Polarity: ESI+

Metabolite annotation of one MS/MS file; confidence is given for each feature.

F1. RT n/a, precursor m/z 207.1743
Intense	207.1741 [precursor]
Moderate	151.1115 [C10H15O+ (C4H8 lost)]
Faint	57.0702 [C4H9+] 67.0543 [C5H7+] 81.0698 [C6H9+] 95.0490 [C6H7O+] 95.0852 [C7H11+] 105.0697 [C8H9+] 122.0726 [C8H10O+•] 123.0806 [C8H11O+ (C6H12 lost)] 133.1015 [C10H13+ (C4H10O lost)] 135.0800 [C9H11O+ (C5H12 lost)] 147.1162 [C11H15+ (C3H8O lost)] 149.0966 [C10H13O+ (C4H10 lost)]
ID: Ion formula C14H23O+; adduct and structure open.

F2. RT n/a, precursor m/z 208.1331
Intense	149.0595 [C9H9O2+ (C3H9N lost)] 208.1327 [precursor]
Moderate	58.0653 [C3H8N+] 60.0809 [C3H10N+] 105.0697 [C8H9+] 107.0490 [C7H7O+] 194.1162
Faint	59.0493 70.8825 89.0594 103.0387 108.0576 195.0871
ID: Ion formula C12H18NO2+; adduct and structure open.

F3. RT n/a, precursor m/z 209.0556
Intense	125.0346 [C5H5N2O2+ (C4H4O2 lost)] 191.0450 [C9H7N2O3+ (H2O lost)] 209.0556 [precursor]
Moderate	82.0286 [C4H4NO+] 100.0392 [C4H6NO2+] 120.0442 [C7H6NO+ (C2H3NO3 lost)] 139.0500 [C6H7N2O2+ (C3H2O2 lost)] 148.0390 [C8H6NO2+ (CH3NO2 lost)] 163.0502 [C8H7N2O2+ (CH2O2 lost)] 167.0455 [C7H7N2O3+ (C2H2O lost)] 193.9299 194.1002 194.9403 203.9361
ID: Ion formula C9H9N2O4+; adduct and structure open.

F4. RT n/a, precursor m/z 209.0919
Intense	94.0650 [C6H8N+ (*c1ccccc1N)] 136.0755 [C8H10NO+ (*CC(=O)c1ccccc1N)] 146.0597 [C9H8NO+ (CH5NO2 lost)] 150.0548 [C8H8NO2+ (C2H5NO lost)] 174.0546 [C10H8NO2+ (H2O + NH3 lost)] 192.0650 [C10H10NO3+ (NH3 lost)]
Moderate	74.0236 [C2H4NO2+] 99.0075 [C4H3O3+] 118.0649 [C8H8N+ (C2H5NO3 lost)] 120.0441 [C7H6NO+ (*C(=O)c1ccccc1N)] 163.0861 [C9H11N2O+ (CH2O2 lost)] 164.0705 [C9H10NO2+ (CH3NO lost)] 194.1169 195.1218
ID: Neutral formula C10H12N2O3 ([M+H]+); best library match Kynurenine, SMILES O=C(CC(N)C(=O)O)c1ccccc1N. Class: Organic oxygen compounds > Organooxygen compounds.

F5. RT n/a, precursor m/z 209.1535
Intense	67.0546 [C5H7+] 68.9753 71.0492 [C4H7O+] 79.0544 [C6H7+] 81.0701 [C6H9+] 93.0698 [C7H9+] 95.0492 [C6H7O+] 95.0856 [C7H11+] 97.0651 [C6H9O+] 107.0856 [C8H11+] 133.1017 [C10H13+ (C3H8O2 lost)] 149.1329 [C11H17+ (C2H4O2 lost)] 191.1436 [C13H19O+ (H2O lost)] 209.1540 [precursor]
ID: Ion formula C13H21O2+; adduct and structure open.

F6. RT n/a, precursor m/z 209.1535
Intense	71.0493 [C4H7O+] 79.0543 [C6H7+] 81.0700 [C6H9+] 91.0543 [C7H7+] 93.0699 [C7H9+] 95.0855 [C7H11+] 97.0647 [C6H9O+] 107.0854 [C8H11+] 133.1012 [C10H13+ (C3H8O2 lost)] 135.0807 [C9H11O+ (C4H10O lost)] 149.1328 [C11H17+ (C2H4O2 lost)] 173.1324 [C13H17+ (2 H2O lost)] 191.1434 [C13H19O+ (H2O lost)] 209.1533 [precursor]
ID: Ion formula C13H21O2+; adduct and structure open.

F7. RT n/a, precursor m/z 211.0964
Intense	55.0545 [C4H7+] 71.0492 [C4H7O+] 81.0698 [C6H9+] 151.0752 [C9H11O2+ (C2H4O2 lost)] 165.0908 [C10H13O2+ (CH2O2 lost)] 183.1377 193.0857 [C11H13O3+ (H2O lost)]
Moderate	83.0491 [C5H7O+] 83.0854 [C6H11+] 95.0853 [C7H11+] 105.0697 [C8H9+] 111.0440 [C6H7O2+] 151.1115 195.1378
ID: C11H15O4+; most likely C11H14O4 as [M+H]+. No structure assigned.
Candidates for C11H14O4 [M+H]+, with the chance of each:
- 3-(3,5-dimethoxyphenyl)propanoic acid, COc1cc(CCC(=O)O)cc(OC)c1: 37%
- COc1ccc(OC)c(CCC(=O)O)c1: 4%
- not listed: 59%

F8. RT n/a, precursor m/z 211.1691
Intense	55.0547 [C4H7+] 71.0495 [C4H7O+] 81.0702 [C6H9+] 83.0857 [C6H11+] 93.0701 [C7H9+] 95.0493 [C6H7O+] 95.0858 [C7H11+] 97.0651 [C6H9O+] 105.0702 [C8H9+] 109.0648 [C7H9O+] 109.1015 [C8H13+] 111.0444 [C6H7O2+] 133.1016 [C10H13+ (C3H10O2 lost)] 193.1227
ID: C13H23O2+; most likely C13H22O2 as [M+H]+. No structure assigned.

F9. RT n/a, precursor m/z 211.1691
Intense	55.0546 [C4H7+] 57.0702 [C4H9+] 67.0544 [C5H7+] 69.0700 [C5H9+] 71.0493 [C4H7O+] 71.0857 [C5H11+] 81.0700 [C6H9+] 83.0856 [C6H11+] 95.0855 [C7H11+] 109.1014 [C8H13+] 183.1745 [C12H23O+ (CO lost)] 195.1377 [C12H19O2+ (CH4 lost)] 195.1743 211.1692 [precursor]
ID: Ion formula C13H23O2+; adduct and structure open.

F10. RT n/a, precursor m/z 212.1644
Intense	67.0545 [C5H7+] 69.0702 [C5H9+] 81.0700 [C6H9+] 83.0856 [C6H11+] 93.0702 [C7H9+] 107.0855 [C8H11+] 149.1328 [C11H17+ (CH5NO2 lost)] 166.1593 [C11H20N+ (CH2O2 lost)] 212.1646 [precursor]
Moderate	95.0856 [C7H11+] 97.0650 [C6H9O+] 109.1014 [C8H13+] 167.1430 [C11H19O+ (CH3NO lost)] 184.1705
ID: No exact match. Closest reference: Dodecanedioic acid, O=C(O)CCCCCCCCCCC(=O)O ([M+H-H2O]+ 213.1485), shifted by -0.9840 (+HN -O). Ion formula C12H22NO2+. Most simply O replaced by NH (such as acid to amide), position undetermined. The scaffold is a hypothesis.

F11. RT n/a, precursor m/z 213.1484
Intense	68.9750 71.0857 [C5H11+] 79.0543 [C6H7+] 99.0806 [C6H11O+] 149.1328 [C11H17+ (CH2O2 + H2O lost)] 167.1429 [C11H19O+ (CH2O2 lost)] 195.1380 [C12H19O2+ (H2O lost)]
Moderate	69.0700 [C5H9+] 81.0699 [C6H9+] 93.0701 [C7H9+] 95.0854 [C7H11+] 97.0648 [C6H9O+] 109.1015 [C8H13+] 213.1472 [precursor]
ID: C12H21O3+; most likely C12H20O3 as [M+H]+. No structure assigned.

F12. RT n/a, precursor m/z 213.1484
Intense	55.0546 [C4H7+] 57.0702 [C4H9+] 67.0544 [C5H7+] 69.0700 [C5H9+] 81.0701 [C6H9+] 83.0856 [C6H11+] 85.0645 [C5H9O+] 93.0699 [C7H9+] 95.0856 [C7H11+] 97.0647 [C6H9O+] 107.0856 [C8H11+] 149.1327 [C11H17+ (CH2O2 + H2O lost)]
Moderate	97.1012 [C7H13+] 109.1013 [C8H13+]
ID: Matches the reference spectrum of Dodecanedioic acid. Formula C12H22O4, ion [M+H-H2O]+, structure O=C(O)CCCCCCCCCCC(=O)O. Chain isomers are possible. Belongs to Lipids and lipid-like molecules / Fatty Acyls.

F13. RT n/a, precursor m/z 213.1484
Intense	57.0701 [C4H9+] 67.0542 [C5H7+] 85.1011 [C6H13+] 93.0697 [C7H9+] 95.0852 [C7H11+] 97.0646 [C6H9O+] 113.0958 [C7H13O+] 119.0856 [C9H11+ (C3H10O3 lost)] 135.1165 [C10H15+ (C2H6O3 lost)] 149.1321 [C11H17+ (CH2O2 + H2O lost)] 153.1271 [C10H17O+ (C2H4O2 lost)] 159.1169 [C12H15+ (3 H2O lost)] 177.1271 [C12H17O+ (2 H2O lost)] 213.1480 [precursor]
ID: Ion formula C12H21O3+; adduct and structure open.

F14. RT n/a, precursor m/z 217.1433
Intense	83.0491 [C5H7O+] 111.0442 [C6H7O2+] 155.0704 [C8H11O3+ (C3H10O lost)] 173.0810 [C8H13O4+ (C3H8 lost)]
Moderate	55.0547 [C4H7+] 89.0599 [C4H9O2+] 101.0595 [C5H9O2+] 129.0546 [C6H9O3+ (C5H12O lost)] 129.0701 [C10H9+ (CH12O4 lost)] 184.9554 194.1176 194.9418 195.1042 212.9505
ID: C11H21O4+; most likely C11H20O4 as [M+H]+. No structure assigned.

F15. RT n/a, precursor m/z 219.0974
Intense	84.0446 [C4H6NO+] 90.0551 [C3H8NO2+] 130.0503 [C5H8NO3+ (C3H7NO2 lost)] 156.0657 [C7H10NO3+ (CH5NO2 lost)]
Moderate	56.9651 84.0810 100.9909 165.0074 202.0714 [C8H12NO5+ (NH3 lost)] 203.1430 219.0976 [precursor]
Faint	128.0704 [C6H10NO2+ (C2H5NO3 lost)] 146.9967 193.9503
ID: Formula C8H14N2O5, ion [M+H]+. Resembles Gamma-Glutamylalanine (CC(NC(=O)CCC(N)C(=O)O)C(=O)O) but not peak for peak; possibly an isomer.

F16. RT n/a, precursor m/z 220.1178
Intense	85.0284 [C4H5O2+]
Moderate	60.0810 [C3H10N+] 162.0840 194.1174
Faint	90.0550 [C3H8NO2+] 144.1020 195.1225
ID: Ion formula C9H18NO5+; adduct and structure open.

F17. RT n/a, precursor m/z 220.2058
Intense	220.2062 [precursor]
Moderate	135.1045 [C9H13N+•]
Faint	134.0971 [C9H12N+ (C6H14 lost)] 136.1123 [C9H14N+ (C6H12 lost)] 195.1030
ID: Ion formula C15H26N+; adduct and structure open.

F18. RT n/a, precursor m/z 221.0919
Intense	99.0439 [C5H7O2+] 175.0862 [C10H11N2O+ (CH2O2 lost)]
Moderate	130.0649 [C9H8N+ (C2H5NO3 lost)] 132.0443 [C8H6NO+ (C3H7NO2 lost)] 157.0758 [C10H9N2+ (CH2O2 + H2O lost)] 158.0599 [C10H8NO+ (CH5NO2 lost)] 162.0837 194.1172 221.0921 [precursor]
Faint	85.0282 111.0800 121.0643
ID: C11H13N2O3+; most likely C11H12N2O3 as [M+H]+. No structure assigned.
Candidates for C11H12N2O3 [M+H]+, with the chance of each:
- Oxindolylalanine, NC(CC1C(=O)Nc2ccccc21)C(=O)O: 48%
- O=C(O)C1CC2c3ccccc3NOC2N1: 4%
- not listed: 48%

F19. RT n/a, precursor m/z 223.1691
Intense	70.0103 81.0698 [C6H9+] 83.0855 [C6H11+] 93.0698 [C7H9+] 95.0854 [C7H11+] 97.0648 [C6H9O+] 105.0697 [C8H9+] 107.0854 [C8H11+] 121.1011 [C9H13+] 133.1009 [C10H13+ (C4H10O2 lost)] 147.1167 [C11H15+ (C3H8O2 lost)] 187.1483 [C14H19+ (2 H2O lost)] 195.1379 [C12H19O2+ (C2H4 lost)] 223.1684 [precursor]
ID: Ion formula C14H23O2+; adduct and structure open.

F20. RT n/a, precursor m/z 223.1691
Intense	95.0493 [C6H7O+] 149.0234 165.1277 [C11H17O+ (C3H6O lost)] 223.1693 [precursor]
Moderate	71.0493 [C4H7O+] 81.0700 [C6H9+] 91.0544 [C7H7+] 93.0699 [C7H9+] 95.0855 [C7H11+] 97.0651 [C6H9O+] 107.0854 [C8H11+] 119.0855 [C9H11+] 121.1011 [C9H13+] 195.1749 [C13H23O+ (CO lost)]
ID: Ion formula C14H23O2+; adduct and structure open.

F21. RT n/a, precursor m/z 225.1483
Intense	57.0701 [C4H9+] 68.9500 69.0699 [C5H9+] 79.0542 [C6H7+] 81.0700 [C6H9+] 85.0649 [C5H9O+] 93.0699 [C7H9+] 95.0856 [C7H11+] 99.0441 [C5H7O2+] 107.0853 [C8H11+] 194.1174 195.1370 207.1380 [C13H19O2+ (H2O lost)] 225.1490 [precursor]
ID: C13H21O3+; most likely C13H20O3 as [M+H]+. No structure assigned.

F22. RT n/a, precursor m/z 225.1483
Intense	69.0701 [C5H9+] 79.0543 [C6H7+] 81.0700 [C6H9+] 91.0542 [C7H7+] 95.0494 [C6H7O+] 95.0856 [C7H11+] 97.0648 [C6H9O+] 105.0702 [C8H9+] 107.0854 [C8H11+] 147.1167 [C11H15+ (C2H6O3 lost)] 149.0961 [C10H13O+ (C3H8O2 lost)] 195.1387 [C12H19O2+ (CH2O lost)] 207.1379 [C13H19O2+ (H2O lost)] 225.1480 [precursor]
ID: C13H21O3+; most likely C13H20O3 as [M+H]+. No structure assigned.

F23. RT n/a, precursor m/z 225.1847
Intense	67.0544 [C5H7+] 71.0492 [C4H7O+] 81.0699 [C6H9+] 83.0856 [C6H11+] 93.0700 [C7H9+] 95.0493 [C6H7O+] 95.0855 [C7H11+] 107.0858 [C8H11+] 109.1012 [C8H13+] 121.1013 [C9H13+] 179.1436 [C12H19O+ (C2H6O lost)] 194.1181 195.1374 [C12H19O2+ (C2H6 lost)] 207.1376
ID: Ion formula C14H25O2+; adduct and structure open.

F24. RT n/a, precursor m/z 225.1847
Intense	67.0544 [C5H7+] 69.0700 [C5H9+] 71.0493 [C4H7O+] 81.0699 [C6H9+] 85.0648 [C5H9O+] 95.0855 [C7H11+] 97.0648 [C6H9O+] 99.0442 [C5H7O2+] 109.1012 [C8H13+] 195.1384 [C12H19O2+ (C2H6 lost)] 225.1858 [precursor]
Moderate	79.0543 [C6H7+] 83.0856 [C6H11+] 93.0698 [C7H9+]
ID: Ion formula C14H25O2+; adduct and structure open.

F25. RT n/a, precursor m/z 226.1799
Intense	81.0700 [C6H9+] 83.0856 [C6H11+] 95.0856 [C7H11+] 163.1483 [C12H19+ (CH5NO2 lost)] 180.1748 [C12H22N+ (CH2O2 lost)] 226.1802 [precursor]
Moderate	55.0546 [C4H7+] 57.0702 [C4H9+] 67.0544 [C5H7+] 69.0701 [C5H9+] 93.0699 [C7H9+] 97.1012 [C7H13+] 107.0856 [C8H11+] 121.1012 [C9H13+]
ID: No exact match. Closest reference: FA 13:1;O2 ([M+H-H2O]+ 227.1642), shifted by -0.9840 (+HN -O). Ion formula C13H24NO2+. Likely change: O replaced by NH (such as acid to amide). The scaffold is a hypothesis.

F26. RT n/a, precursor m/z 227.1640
Intense	71.0856 [C5H11+] 79.0542 [C6H7+] 81.0700 [C6H9+] 93.0697 [C7H9+] 95.0856 [C7H11+] 99.0805 [C6H11O+] 107.0856 [C8H11+] 133.1016 [C10H13+ (C3H10O3 lost)] 149.1327 [C11H17+ (C2H6O3 lost)] 173.1327 [C13H17+ (3 H2O lost)] 191.1428 [C13H19O+ (2 H2O lost)] 195.1389 [C12H19O2+ (CH4O lost)] 209.1536 [C13H21O2+ (H2O lost)]
Moderate	67.0545 [C5H7+]
ID: Ion formula C13H23O3+; adduct and structure open.

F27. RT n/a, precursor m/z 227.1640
Intense	79.0542 [C6H7+] 81.0697 [C6H9+] 85.1011 [C6H13+] 95.0853 [C7H11+] 113.0960 [C7H13O+] 121.1010 [C9H13+] 163.1478 [C12H19+ (CH2O2 + H2O lost)] 181.1589 [C12H21O+ (CH2O2 lost)] 209.1533 [C13H21O2+ (H2O lost)] 227.1638 [precursor]
Moderate	93.0697 [C7H9+] 97.0646 [C6H9O+] 100.1119 107.0854 [C8H11+]
ID: Ion formula C13H23O3+; adduct and structure open.

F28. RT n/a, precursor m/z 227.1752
Intense	100.1123 [C6H14N+] 227.1758 [precursor]
Moderate	55.0546 [C4H7+] 83.0857 [C6H11+] 136.9046 194.1180 195.0874 209.1652 [C12H21N2O+ (H2O lost)]
ID: Ion formula C12H23N2O2+; adduct and structure open.

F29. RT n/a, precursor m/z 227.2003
Intense	67.0545 [C5H7+] 69.0700 [C5H9+] 71.0493 [C4H7O+] 81.0702 [C6H9+] 83.0857 [C6H11+] 93.0702 [C7H9+] 95.0858 [C7H11+] 96.0890 109.1013 [C8H13+] 110.1049 136.1204 195.0872 195.1025 195.1746 [C13H23O+ (CH4O lost)]
ID: Ion formula C14H27O2+; adduct and structure open.

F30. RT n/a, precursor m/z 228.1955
Intense	67.0544 [C5H7+] 81.0700 [C6H9+] 83.0857 [C6H11+] 95.0856 [C7H11+] 109.1013 [C8H13+] 175.1483 [C13H19+ (2 H2O + NH3 lost)]
Moderate	55.0546 [C4H7+] 69.0700 [C5H9+] 97.1013 [C7H13+] 119.0857 [C9H11+] 133.1013 [C10H13+ (C3H13NO2 lost)] 193.1586 [C13H21O+ (H2O + NH3 lost)] 195.1378 228.1959 [precursor]
ID: Ion formula C13H26NO2+; adduct and structure open.
